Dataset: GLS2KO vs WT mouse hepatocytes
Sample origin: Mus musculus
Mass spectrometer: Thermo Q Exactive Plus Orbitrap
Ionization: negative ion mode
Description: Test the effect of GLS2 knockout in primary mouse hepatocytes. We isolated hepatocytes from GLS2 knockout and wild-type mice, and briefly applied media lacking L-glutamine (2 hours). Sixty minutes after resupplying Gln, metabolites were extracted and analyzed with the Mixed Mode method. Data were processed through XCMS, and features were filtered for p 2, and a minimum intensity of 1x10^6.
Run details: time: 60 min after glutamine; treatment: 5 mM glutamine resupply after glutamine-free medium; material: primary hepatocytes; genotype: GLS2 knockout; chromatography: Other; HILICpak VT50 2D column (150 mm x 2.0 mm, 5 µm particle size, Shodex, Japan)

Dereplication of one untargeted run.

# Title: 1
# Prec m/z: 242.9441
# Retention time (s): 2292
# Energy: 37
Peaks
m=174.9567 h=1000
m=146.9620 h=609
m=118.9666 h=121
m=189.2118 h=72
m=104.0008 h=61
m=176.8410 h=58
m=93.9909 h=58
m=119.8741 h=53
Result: Not annotated.

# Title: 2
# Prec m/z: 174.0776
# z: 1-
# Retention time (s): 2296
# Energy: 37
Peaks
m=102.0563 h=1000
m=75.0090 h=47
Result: Likely formula C7H13NO4 ([M-H]-, ion C7H12NO4-). Likely class: Carboxylic acids and derivatives. Confidence 0.98.
Fragment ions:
  m/z 102.0563 C4H8NO2- (C3H4O2 lost)
  m/z 75.0090 C2H3O3- (C5H9NO lost)

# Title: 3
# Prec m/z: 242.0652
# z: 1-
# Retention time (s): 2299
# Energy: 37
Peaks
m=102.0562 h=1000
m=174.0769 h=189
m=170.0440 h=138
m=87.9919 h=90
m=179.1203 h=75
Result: Likely formula C7H13NO4 ([M-H+HCOONa]-, ion C8H13NNaO6-). Likely class: Carboxylic acids and derivatives. This ion alone may not settle the call. Confidence 0.92.
Fragment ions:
  m/z 174.0769 C7H12NO4- (CHNaO2 lost)
  m/z 170.0440 C5H9NNaO4- (C3H4O2 lost)
  m/z 102.0562 C4H8NO2-

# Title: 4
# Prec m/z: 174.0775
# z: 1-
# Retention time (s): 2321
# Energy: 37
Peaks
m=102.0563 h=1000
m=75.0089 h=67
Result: The ion is C7H12NO4-. Confidence 1.00.
Fragment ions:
  m/z 102.0563 C4H8NO2- (C3H4O2 lost)
  m/z 75.0089 C2H3O3- (C5H9NO lost)

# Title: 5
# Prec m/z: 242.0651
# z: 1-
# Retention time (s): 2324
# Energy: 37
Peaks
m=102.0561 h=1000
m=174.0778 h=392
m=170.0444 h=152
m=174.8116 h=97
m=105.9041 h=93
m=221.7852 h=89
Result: Likely formula C7H13NO4 ([M-H+HCOONa]-, ion C8H13NNaO6-). Likely class: Carboxylic acids and derivatives. This ion alone may not settle the call. Confidence 0.92.
Fragment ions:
  m/z 174.0778 C7H12NO4- (CHNaO2 lost)
  m/z 170.0444 C5H9NNaO4- (C3H4O2 lost)
  m/z 102.0561 C4H8NO2-

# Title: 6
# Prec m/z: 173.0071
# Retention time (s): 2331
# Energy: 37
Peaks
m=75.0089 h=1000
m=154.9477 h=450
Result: Unknown.

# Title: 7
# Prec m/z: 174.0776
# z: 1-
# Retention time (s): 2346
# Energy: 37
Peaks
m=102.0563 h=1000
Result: The ion is C7H12NO4-. Confidence 1.00.
Fragment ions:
  m/z 102.0563 C4H8NO2- (C3H4O2 lost)

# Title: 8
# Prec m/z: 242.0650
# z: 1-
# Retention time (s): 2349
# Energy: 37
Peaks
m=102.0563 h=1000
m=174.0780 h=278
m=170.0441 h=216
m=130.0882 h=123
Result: Likely formula C7H13NO4 ([M-H+HCOONa]-, ion C8H13NNaO6-). Likely class: Carboxylic acids and derivatives. This ion alone may not settle the call. Confidence 0.92.
Fragment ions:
  m/z 174.0780 C7H12NO4- (CHNaO2 lost)
  m/z 170.0441 C5H9NNaO4- (C3H4O2 lost)
  m/z 130.0882 C6H12NO2-
  m/z 102.0563 C4H8NO2-

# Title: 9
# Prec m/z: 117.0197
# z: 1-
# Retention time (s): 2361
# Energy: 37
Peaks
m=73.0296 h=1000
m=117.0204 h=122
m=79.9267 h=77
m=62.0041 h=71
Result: Likely formula C4H6O4 ([M-H]-, ion C4H5O4-). Confidence 0.98.
Candidates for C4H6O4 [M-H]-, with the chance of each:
  Succinic acid, O=C(O)CCC(=O)O, p=0.43
  2-(2-hydroxyoxiran-2-yl)acetic acid, O=C(O)CC1(O)CO1, p=0.08
  Methylmalonic acid, CC(C(=O)O)C(=O)O, p=0.06
  CC(O)C(=O)C(=O)O, p=0.05
  not listed, p=0.38
Fragment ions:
  m/z 117.0204 C4H5O4- precursor
  m/z 73.0296 C3H5O2- (CO2 lost)

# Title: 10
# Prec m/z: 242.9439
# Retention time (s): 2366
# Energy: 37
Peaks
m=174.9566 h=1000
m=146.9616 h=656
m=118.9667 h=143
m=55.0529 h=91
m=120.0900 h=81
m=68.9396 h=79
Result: Unassigned.

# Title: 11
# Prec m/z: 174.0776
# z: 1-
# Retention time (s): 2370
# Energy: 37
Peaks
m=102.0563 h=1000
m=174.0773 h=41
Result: The ion is C7H12NO4-. Likely class: Carboxylic acids and derivatives. Confidence 1.00.
Fragment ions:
  m/z 174.0773 C7H12NO4- precursor
  m/z 102.0563 C4H8NO2- (C3H4O2 lost)

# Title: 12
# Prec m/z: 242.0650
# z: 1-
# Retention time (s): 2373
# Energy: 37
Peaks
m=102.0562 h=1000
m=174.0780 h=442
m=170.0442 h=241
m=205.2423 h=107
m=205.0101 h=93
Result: Likely formula C7H13NO4 ([M-H+HCOONa]-, ion C8H13NNaO6-). This ion alone may not settle the call. Confidence 0.92.
Fragment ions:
  m/z 174.0780 C7H12NO4- (CHNaO2 lost)
  m/z 170.0442 C5H9NNaO4- (C3H4O2 lost)
  m/z 102.0562 C4H8NO2-

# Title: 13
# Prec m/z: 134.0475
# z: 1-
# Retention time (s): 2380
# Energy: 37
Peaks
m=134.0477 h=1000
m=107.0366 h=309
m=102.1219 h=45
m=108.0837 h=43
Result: Likely formula C5H5N5 ([M-H]-, ion C5H4N5-). Confidence 0.96.
Candidates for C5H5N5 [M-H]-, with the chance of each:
  Adenine, Nc1nc[nH]c2ncnc1-2, p=0.48
  1H-Pyrazolo[3,4-d]pyrimidin-4-amine, Nc1ncnc2[nH]ncc12, p=0.04
  not listed, p=0.48
Fragment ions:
  m/z 134.0477 C5H4N5- precursor
  m/z 107.0366 C4H3N4- (HCN lost)

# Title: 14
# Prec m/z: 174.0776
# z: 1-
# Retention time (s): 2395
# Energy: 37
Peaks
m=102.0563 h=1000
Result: The ion is C7H12NO4-. Confidence 1.00.
Fragment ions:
  m/z 102.0563 C4H8NO2- (C3H4O2 lost)

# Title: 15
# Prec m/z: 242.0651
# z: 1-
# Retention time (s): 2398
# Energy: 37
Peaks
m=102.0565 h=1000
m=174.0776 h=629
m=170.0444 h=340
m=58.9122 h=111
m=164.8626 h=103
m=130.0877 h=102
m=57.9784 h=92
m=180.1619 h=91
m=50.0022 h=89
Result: Likely formula C7H13NO4 ([M-H+HCOONa]-, ion C8H13NNaO6-). Likely class: Carboxylic acids and derivatives. This ion alone may not settle the call. Confidence 0.92.
Fragment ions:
  m/z 174.0776 C7H12NO4- (CHNaO2 lost)
  m/z 170.0444 C5H9NNaO4- (C3H4O2 lost)
  m/z 130.0877 C6H12NO2-
  m/z 102.0565 C4H8NO2-
  m/z 50.0022 CHNNa-

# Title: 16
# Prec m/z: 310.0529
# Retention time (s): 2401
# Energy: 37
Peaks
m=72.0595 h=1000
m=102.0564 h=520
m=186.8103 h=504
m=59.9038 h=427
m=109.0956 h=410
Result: Not annotated.

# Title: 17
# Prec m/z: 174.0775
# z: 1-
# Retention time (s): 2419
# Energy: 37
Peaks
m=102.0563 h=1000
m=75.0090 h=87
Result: The ion is C7H12NO4-. Confidence 1.00.
Fragment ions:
  m/z 102.0563 C4H8NO2- (C3H4O2 lost)
  m/z 75.0090 C2H3O3- (C5H9NO lost)

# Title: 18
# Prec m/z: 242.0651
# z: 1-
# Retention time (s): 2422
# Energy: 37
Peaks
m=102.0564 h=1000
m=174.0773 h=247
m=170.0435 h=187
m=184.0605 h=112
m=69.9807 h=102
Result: Likely formula C7H13NO4 ([M-H+HCOONa]-, ion C8H13NNaO6-). Likely class: Carboxylic acids and derivatives. This ion alone may not settle the call. Confidence 0.92.
Fragment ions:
  m/z 184.0605 C6H11NNaO4- (C2H2O2 lost)
  m/z 174.0773 C7H12NO4- (CHNaO2 lost)
  m/z 170.0435 C5H9NNaO4- (C3H4O2 lost)
  m/z 102.0564 C4H8NO2-

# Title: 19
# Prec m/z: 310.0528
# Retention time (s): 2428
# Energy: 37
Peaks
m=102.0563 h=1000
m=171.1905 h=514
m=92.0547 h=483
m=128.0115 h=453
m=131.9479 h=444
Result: Unassigned.

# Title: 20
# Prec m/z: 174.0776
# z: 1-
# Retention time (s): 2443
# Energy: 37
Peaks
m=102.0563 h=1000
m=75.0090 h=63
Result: The ion is C7H12NO4-. Likely class: Carboxylic acids and derivatives. Confidence 1.00.
Fragment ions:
  m/z 102.0563 C4H8NO2- (C3H4O2 lost)
  m/z 75.0090 C2H3O3- (C5H9NO lost)

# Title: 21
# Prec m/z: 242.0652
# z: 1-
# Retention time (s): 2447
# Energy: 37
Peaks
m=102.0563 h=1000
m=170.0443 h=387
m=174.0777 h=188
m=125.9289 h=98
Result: Likely formula C7H13NO4 ([M-H+HCOONa]-, ion C8H13NNaO6-). Likely class: Carboxylic acids and derivatives. This ion alone may not settle the call. Confidence 0.92.
Fragment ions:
  m/z 174.0777 C7H12NO4- (CHNaO2 lost)
  m/z 170.0443 C5H9NNaO4- (C3H4O2 lost)
  m/z 102.0563 C4H8NO2-

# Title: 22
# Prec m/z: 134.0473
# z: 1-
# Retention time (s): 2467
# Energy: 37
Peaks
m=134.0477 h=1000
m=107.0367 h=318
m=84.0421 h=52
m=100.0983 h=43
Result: Likely formula C5H5N5 ([M-H]-, ion C5H4N5-). Confidence 0.98.
Candidates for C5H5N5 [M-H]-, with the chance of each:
  Adenine, Nc1nc[nH]c2ncnc1-2, p=0.48
  1H-Pyrazolo[3,4-d]pyrimidin-4-amine, Nc1ncnc2[nH]ncc12, p=0.03
  not listed, p=0.49
Fragment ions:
  m/z 134.0477 C5H4N5- precursor
  m/z 107.0367 C4H3N4- (HCN lost)

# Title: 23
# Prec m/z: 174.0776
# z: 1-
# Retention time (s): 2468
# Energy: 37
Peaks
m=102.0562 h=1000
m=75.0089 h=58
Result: Likely formula C7H13NO4 ([M-H]-, ion C7H12NO4-). Likely class: Carboxylic acids and derivatives. Confidence 0.98.
Fragment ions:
  m/z 102.0562 C4H8NO2- (C3H4O2 lost)
  m/z 75.0089 C2H3O3- (C5H9NO lost)

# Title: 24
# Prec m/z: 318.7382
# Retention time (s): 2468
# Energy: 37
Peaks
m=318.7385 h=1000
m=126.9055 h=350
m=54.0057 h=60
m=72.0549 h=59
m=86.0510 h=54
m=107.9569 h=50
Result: No annotation.

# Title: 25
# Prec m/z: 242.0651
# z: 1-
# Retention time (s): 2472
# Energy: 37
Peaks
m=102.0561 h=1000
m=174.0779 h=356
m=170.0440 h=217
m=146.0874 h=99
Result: Likely formula C7H13NO4 ([M-H+HCOONa]-, ion C8H13NNaO6-). This ion alone may not settle the call. Confidence 0.92.
Fragment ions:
  m/z 174.0779 C7H12NO4- (CHNaO2 lost)
  m/z 170.0440 C5H9NNaO4- (C3H4O2 lost)
  m/z 102.0561 C4H8NO2-

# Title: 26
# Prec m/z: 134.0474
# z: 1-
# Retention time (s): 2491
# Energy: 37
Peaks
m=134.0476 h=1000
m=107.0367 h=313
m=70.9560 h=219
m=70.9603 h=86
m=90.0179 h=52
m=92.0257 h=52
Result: Likely formula C5H5N5 ([M-H]-, ion C5H4N5-). Confidence 0.94.
Fragment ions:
  m/z 134.0476 C5H4N5- precursor
  m/z 107.0367 C4H3N4- (HCN lost)
  m/z 92.0257 C4H2N3- (CH2N2 lost)

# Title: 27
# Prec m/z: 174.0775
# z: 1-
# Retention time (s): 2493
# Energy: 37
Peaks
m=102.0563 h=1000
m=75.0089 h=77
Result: Likely formula C7H13NO4 ([M-H]-, ion C7H12NO4-). Likely class: Carboxylic acids and derivatives. Confidence 0.98.
Fragment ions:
  m/z 102.0563 C4H8NO2- (C3H4O2 lost)
  m/z 75.0089 C2H3O3- (C5H9NO lost)

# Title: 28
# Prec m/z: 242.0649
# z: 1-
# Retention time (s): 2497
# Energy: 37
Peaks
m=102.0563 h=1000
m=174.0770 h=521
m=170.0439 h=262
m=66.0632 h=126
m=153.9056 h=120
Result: Likely formula C7H13NO4 ([M-H+HCOONa]-, ion C8H13NNaO6-). This ion alone may not settle the call. Confidence 0.92.
Fragment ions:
  m/z 174.0770 C7H12NO4- (CHNaO2 lost)
  m/z 170.0439 C5H9NNaO4- (C3H4O2 lost)
  m/z 102.0563 C4H8NO2-

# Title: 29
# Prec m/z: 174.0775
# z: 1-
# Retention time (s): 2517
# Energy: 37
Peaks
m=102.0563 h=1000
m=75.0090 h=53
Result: Likely formula C7H13NO4 ([M-H]-, ion C7H12NO4-). Likely class: Carboxylic acids and derivatives. Confidence 0.98.
Fragment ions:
  m/z 102.0563 C4H8NO2- (C3H4O2 lost)
  m/z 75.0090 C2H3O3- (C5H9NO lost)

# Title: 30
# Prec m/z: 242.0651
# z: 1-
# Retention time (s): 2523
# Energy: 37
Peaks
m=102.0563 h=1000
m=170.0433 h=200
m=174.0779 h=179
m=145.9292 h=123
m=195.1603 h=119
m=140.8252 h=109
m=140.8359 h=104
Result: Likely formula C7H13NO4 ([M-H+HCOONa]-, ion C8H13NNaO6-). Likely class: Carboxylic acids and derivatives. This ion alone may not settle the call. Confidence 0.92.
Fragment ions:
  m/z 174.0779 C7H12NO4- (CHNaO2 lost)
  m/z 170.0433 C5H9NNaO4- (C3H4O2 lost)
  m/z 102.0563 C4H8NO2-
